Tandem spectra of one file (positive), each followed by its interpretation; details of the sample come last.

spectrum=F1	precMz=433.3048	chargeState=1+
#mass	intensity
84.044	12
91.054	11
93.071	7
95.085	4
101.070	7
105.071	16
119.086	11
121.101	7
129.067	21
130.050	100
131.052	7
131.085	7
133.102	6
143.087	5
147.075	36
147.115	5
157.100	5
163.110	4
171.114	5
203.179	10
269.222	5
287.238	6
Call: Assigned ions: 147.075 C5H11N2O3+, 130.050 C5H8NO3+, 129.067 C5H9N2O2+, 119.086 C9H11+, 105.071 C8H9+, 84.044 C4H6NO+. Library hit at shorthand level: FA 20:4 amide of glutamine | C25H40N2O4 | [M+H]+. Double-bond position and branching are not determined. Elutes at 7.3 min.

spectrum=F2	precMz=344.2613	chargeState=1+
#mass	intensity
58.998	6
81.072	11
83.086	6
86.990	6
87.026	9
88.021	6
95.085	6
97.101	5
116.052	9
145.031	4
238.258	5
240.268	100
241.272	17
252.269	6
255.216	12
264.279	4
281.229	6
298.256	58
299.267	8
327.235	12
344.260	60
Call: Fragments: 298.256 C18H36NS+, 240.268 C16H34N+. Ion C19H38NO2S+, likely [M+H]+ of C19H37NO2S; structure open. Elutes at 7.8 min.
Candidates for C19H37NO2S [M+H]+, with the chance of each: CCCCCCCCCCCCCCCC1NC(C(=O)O)CS1 (in silico) 0.21; other 0.79

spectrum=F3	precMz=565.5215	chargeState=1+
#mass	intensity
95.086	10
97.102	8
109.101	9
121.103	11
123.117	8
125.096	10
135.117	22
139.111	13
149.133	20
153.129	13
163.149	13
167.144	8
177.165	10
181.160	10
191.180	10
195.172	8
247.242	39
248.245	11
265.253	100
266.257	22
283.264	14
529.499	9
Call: Peaks explained: 265.253 C18H33O+, 247.242 C18H31+, 135.117 C10H15+. The ion is C36H69O4+. Class: Fatty Acyls. Elutes at 9.1 min.

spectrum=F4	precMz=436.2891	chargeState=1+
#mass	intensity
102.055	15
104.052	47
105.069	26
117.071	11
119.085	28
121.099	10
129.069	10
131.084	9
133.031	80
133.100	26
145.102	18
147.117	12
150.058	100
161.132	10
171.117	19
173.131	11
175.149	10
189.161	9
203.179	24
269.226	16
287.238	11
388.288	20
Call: Fragment formulas: 150.058 C5H12NO2S+, 133.100 C10H13+, 133.031 C5H9O2S+, 119.085 C9H11+, 105.069 C8H9+, 104.052 C4H10NS+. Ion C25H42NO3S+, likely [M+H]+ of C25H41NO3S; structure open. Elutes at 8.3 min.

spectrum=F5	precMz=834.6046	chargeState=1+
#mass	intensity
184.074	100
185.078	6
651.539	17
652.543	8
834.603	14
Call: PC 40:6, C48H84NO8P, [M+H]+; phosphatidylcholine by its class-specific fragments. Elutes at 9.9 min.

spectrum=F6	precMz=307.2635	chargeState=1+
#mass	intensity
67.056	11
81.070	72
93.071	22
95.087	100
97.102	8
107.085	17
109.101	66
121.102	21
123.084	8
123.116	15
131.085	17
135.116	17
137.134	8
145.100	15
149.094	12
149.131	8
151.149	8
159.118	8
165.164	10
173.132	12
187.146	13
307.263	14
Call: Main product ions: 109.101 C8H13+, 95.087 C7H11+, 93.071 C7H9+, 81.070 C6H9+. Ion C20H35O2+, likely [M+H]+ of C20H34O2; structure open. Elutes at 8.8 min.

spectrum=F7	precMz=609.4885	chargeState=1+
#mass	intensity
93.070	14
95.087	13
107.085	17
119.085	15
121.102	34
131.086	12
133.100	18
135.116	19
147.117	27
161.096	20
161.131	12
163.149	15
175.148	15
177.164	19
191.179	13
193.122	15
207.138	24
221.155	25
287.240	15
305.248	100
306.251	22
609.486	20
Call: Peaks explained: 305.248 C20H33O2+, 221.155 C14H21O2+, 147.117 C11H15+, 121.102 C9H13+. The ion is C40H65O4+. Elutes at 8.6 min.

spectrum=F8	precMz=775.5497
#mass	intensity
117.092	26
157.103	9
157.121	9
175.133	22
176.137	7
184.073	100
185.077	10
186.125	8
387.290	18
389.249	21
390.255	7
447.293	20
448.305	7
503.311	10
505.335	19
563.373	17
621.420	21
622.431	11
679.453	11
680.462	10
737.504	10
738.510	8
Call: Unassigned. Elutes at 10.1 min.

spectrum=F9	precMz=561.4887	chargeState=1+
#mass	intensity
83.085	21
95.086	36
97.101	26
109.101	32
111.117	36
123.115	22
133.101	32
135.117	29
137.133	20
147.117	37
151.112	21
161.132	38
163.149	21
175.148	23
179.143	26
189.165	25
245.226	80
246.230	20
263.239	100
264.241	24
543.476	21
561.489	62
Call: Fragments: 263.239 C18H31O+, 245.226 C18H29+, 161.132 C12H17+, 147.117 C11H15+. The ion is C36H65O4+. Elutes at 8.6 min.

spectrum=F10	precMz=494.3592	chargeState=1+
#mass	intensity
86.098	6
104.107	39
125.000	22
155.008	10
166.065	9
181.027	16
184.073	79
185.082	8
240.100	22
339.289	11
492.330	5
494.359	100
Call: Peaks explained: 339.289 C21H39O3+, 184.073 C5H15NO4P+, 125.000 C2H6O4P+, 104.107 C5H14NO+. Ion C25H53NO6P+, likely [M+H]+ of C25H52NO6P; structure open. Class: Glycerophospholipids. Elutes at 7.4 min.

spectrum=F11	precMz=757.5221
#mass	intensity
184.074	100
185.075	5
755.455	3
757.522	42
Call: Unknown. Elutes at 9.9 min.

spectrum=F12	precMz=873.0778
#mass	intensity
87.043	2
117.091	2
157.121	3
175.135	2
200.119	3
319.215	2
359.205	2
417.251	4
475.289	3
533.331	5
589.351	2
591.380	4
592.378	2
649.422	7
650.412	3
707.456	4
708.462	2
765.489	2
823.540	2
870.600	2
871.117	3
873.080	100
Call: No confident match or formula. Elutes at 11.0 min.

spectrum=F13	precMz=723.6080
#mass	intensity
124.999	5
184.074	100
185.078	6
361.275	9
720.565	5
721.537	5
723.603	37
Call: No confident match or formula. Elutes at 9.6 min.

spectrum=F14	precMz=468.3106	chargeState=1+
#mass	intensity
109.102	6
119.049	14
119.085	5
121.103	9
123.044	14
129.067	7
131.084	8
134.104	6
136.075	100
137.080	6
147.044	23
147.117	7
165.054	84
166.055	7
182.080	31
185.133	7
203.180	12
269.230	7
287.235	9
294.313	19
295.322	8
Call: Fragments: 182.080 C9H12NO3+, 165.054 C9H9O3+, 136.075 C8H10NO+. Ion C29H42NO4+, likely [M+H]+ of C29H41NO4; structure open. Elutes at 7.9 min.

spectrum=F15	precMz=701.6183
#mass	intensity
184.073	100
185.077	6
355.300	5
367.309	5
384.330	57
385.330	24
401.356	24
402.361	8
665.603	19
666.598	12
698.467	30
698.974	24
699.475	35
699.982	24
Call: Not annotated. Elutes at 9.6 min.

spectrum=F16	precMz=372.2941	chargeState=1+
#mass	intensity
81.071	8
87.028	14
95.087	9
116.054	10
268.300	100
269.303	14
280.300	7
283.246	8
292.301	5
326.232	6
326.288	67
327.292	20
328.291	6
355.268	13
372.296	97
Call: Assigned ions: 355.268 C21H39O2S+, 326.288 C20H40NS+, 268.300 C18H38N+, 116.054 C5H10NS+, 87.028 C4H7S+, 81.071 C6H9+. Ion C21H42NO2S+, likely [M+H]+ of C21H41NO2S; structure open. Class: Carboxylic acids and derivatives. Elutes at 8.8 min.
Candidates for C21H41NO2S [M+H]+, with the chance of each: CCCCCCCCCCCCCCCCCC1NC(C(=O)O)CS1 (in silico) 0.22; other 0.78

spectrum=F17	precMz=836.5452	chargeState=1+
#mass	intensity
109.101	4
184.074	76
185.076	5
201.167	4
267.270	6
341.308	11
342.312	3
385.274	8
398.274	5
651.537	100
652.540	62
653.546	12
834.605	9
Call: Peaks explained: 267.270 C18H35O+, 109.101 C8H13+. Level 3: PS 40:6 | C46H78NO10P | [M+H]+. Elutes at 9.7 min.

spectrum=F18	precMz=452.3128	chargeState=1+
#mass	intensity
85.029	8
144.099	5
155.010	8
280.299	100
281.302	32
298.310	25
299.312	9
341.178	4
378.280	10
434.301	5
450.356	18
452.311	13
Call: Peaks explained: 298.310 C19H40NO+, 280.299 C19H38N+. Lipid LPE O-17:1 (C22H46NO6P, [M+H]+); chains and positions are not fixed. Elutes at 7.4 min.

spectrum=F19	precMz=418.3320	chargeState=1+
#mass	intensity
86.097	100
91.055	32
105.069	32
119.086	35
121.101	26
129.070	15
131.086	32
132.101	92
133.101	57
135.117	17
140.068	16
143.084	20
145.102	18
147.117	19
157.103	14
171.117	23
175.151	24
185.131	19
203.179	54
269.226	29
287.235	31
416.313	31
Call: Diagnostic: 86.097 leucine/isoleucine immonium. FA 20:4 amide of leucine, C26H43NO3, [M+H]+ (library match). Double-bond position and branching are not determined. Elutes at 8.6 min.

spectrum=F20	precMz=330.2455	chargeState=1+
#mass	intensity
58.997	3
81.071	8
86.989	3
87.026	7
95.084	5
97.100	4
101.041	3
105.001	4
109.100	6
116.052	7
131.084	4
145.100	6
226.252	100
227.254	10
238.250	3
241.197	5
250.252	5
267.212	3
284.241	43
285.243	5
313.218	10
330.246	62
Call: Assigned ions: 313.218 C18H33O2S+, 284.241 C17H34NS+, 226.252 C15H32N+, 81.071 C6H9+. The ion is C18H36NO2S+. Elutes at 7.4 min.

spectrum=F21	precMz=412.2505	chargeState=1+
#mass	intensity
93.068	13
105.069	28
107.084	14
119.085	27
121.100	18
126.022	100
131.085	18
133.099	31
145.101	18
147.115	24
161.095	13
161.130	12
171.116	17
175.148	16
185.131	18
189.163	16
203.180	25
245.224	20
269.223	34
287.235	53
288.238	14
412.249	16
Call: Fragment formulas: 287.235 C20H31O+, 269.223 C20H29+, 126.022 C2H8NO3S+, 105.069 C8H9+. C22H37NO4S, seen as [M+H]+: FA 20:4 amide of taurine. Elutes at 7.0 min.

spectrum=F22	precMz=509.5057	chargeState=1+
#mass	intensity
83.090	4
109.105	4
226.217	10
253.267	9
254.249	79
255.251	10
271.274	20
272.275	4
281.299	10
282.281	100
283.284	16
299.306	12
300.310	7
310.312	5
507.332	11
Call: Fragments: 299.306 C18H39N2O+, 282.281 C18H36NO+, 271.274 C16H35N2O+, 254.249 C16H32NO+. Ion C32H65N2O2+, likely [M+H]+ of C32H64N2O2; structure open. Class: Fatty Acyls. Elutes at 11.2 min.
Candidates for C32H64N2O2 [M+H]+, with the chance of each: N-[2-(tetradecanoylamino)ethyl]hexadecanamide, CCCCCCCCCCCCCCCC(=O)NCCNC(=O)CCCCCCCCCCCCC 0.50; other 0.50

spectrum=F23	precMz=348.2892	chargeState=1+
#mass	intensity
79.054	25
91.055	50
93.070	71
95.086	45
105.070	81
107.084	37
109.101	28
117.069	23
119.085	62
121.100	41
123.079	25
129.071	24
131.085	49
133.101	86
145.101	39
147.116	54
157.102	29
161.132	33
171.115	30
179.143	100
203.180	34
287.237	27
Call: The ion is C22H38NO2+. Elutes at 7.7 min.

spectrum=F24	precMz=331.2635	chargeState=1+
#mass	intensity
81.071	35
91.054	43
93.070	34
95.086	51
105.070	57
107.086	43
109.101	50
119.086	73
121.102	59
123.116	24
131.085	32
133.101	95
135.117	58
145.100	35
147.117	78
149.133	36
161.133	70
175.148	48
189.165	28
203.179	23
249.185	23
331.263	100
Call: Fragment formulas: 161.133 C12H17+, 147.117 C11H15+, 133.101 C10H13+, 119.086 C9H11+. The ion is C22H35O2+. Elutes at 8.7 min.

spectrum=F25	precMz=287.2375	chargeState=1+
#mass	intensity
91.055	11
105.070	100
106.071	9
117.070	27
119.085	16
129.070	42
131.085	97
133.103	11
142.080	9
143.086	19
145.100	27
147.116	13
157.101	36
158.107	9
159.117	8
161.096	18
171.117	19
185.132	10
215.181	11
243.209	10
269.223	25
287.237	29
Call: Fragments: 157.101 C12H13+, 131.085 C10H11+, 129.070 C10H9+, 105.070 C8H9+. The ion is C20H31O+. Co-elutes with F19, which gives this ion as a fragment: possibly formed in the source. Elutes at 8.6 min.

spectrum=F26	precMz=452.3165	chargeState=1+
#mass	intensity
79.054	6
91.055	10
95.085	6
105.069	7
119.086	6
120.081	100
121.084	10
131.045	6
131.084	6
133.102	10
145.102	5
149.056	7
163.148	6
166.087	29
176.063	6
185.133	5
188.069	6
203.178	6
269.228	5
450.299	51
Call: Diagnostic: 120.081 phenylalanine immonium. Level 3: C29H41NO3 | [M+H]+ | FA 20:4 amide of phenylalanine or isomer. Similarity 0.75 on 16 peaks. Elutes at 8.6 min.

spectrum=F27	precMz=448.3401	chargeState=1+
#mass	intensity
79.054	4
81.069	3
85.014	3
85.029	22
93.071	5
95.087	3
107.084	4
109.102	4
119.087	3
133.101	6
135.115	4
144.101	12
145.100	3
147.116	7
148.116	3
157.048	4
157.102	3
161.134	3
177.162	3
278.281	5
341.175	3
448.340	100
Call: Fragments: 147.116 C11H15+, 144.101 C7H14NO2+, 133.101 C10H13+, 85.029 C4H5O2+. Tentative: CAR 20:4 (C27H45NO4, [M+H]+). Double-bond position and branching are not determined. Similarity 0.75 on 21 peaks. Elutes at 7.1 min.

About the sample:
Source given for the study: food metagenome
MS platform: maXis
Run details: method: C18 reverse phase UHPLC, ESI positive, Bruker maXis impact HD; material: Spleen_beef; setting: solid material, frozen; extract: ethanol-water (19:1)
Study: GFOP - Food - Beverage - Data set 1
Repository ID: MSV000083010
